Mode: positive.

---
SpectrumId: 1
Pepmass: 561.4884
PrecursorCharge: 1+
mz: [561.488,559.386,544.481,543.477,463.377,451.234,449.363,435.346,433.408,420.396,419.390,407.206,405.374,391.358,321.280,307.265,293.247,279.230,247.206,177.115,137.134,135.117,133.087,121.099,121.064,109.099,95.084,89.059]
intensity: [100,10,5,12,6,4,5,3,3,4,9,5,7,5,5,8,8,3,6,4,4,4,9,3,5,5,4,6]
assignment: ["C36H65O4+ precursor",null,null,"C36H63O3+ loss of H2O","C29H51O4+ loss of C7H14",null,"C28H49O4+","C27H47O4+","C29H53O2+",null,"C28H51O2+",null,"C27H49O2+","C26H47O2+","C21H37O2+","C20H35O2+","C19H33O2+","C18H31O2+","C17H27O+",null,"C10H17+","C10H15+",null,null,"C8H9O+",null,"C7H11+",null]
Ion formula C36H65O4+; adduct and structure open. Estimated probability 0.94. tR 411 s.

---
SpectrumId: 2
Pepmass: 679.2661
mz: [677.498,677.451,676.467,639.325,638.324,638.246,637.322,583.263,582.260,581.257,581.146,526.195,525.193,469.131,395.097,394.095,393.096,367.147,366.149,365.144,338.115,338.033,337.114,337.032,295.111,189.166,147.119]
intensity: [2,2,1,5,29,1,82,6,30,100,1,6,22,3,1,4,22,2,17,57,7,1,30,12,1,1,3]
No confident match or formula. tR 496 s.

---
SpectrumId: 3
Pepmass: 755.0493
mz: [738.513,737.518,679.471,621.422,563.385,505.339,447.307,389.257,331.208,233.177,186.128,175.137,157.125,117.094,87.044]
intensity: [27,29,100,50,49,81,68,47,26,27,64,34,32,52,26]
Not annotated. tR 566 s.

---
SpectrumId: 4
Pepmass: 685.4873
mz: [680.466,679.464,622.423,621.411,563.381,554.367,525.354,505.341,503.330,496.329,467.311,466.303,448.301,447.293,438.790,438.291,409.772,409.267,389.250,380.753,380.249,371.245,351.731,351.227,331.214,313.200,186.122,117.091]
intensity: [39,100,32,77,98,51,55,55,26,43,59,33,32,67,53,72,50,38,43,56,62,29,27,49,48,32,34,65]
Not annotated. tR 684 s.

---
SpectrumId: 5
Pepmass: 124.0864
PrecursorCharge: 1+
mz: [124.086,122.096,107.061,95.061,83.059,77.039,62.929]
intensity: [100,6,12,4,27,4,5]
assignment: ["C6H10N3+ precursor",null,"C6H7N2+ loss of NH3","C5H7N2+ loss of CH3N","C4H7N2+ loss of C2H3N",null,null]
Ion formula C6H10N3+; adduct and structure open. Class: Diazines. Estimated probability 1.00. tR 730 s.

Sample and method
Species: Homo sapiens
Acquired on: maXis
Preparation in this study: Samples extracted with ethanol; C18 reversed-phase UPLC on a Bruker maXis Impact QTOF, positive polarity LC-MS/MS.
Material: skin swab
Method: C18 RP-UPLC maXis Impact positive mode
Clinical group: healthy late preterm infant
Keywords: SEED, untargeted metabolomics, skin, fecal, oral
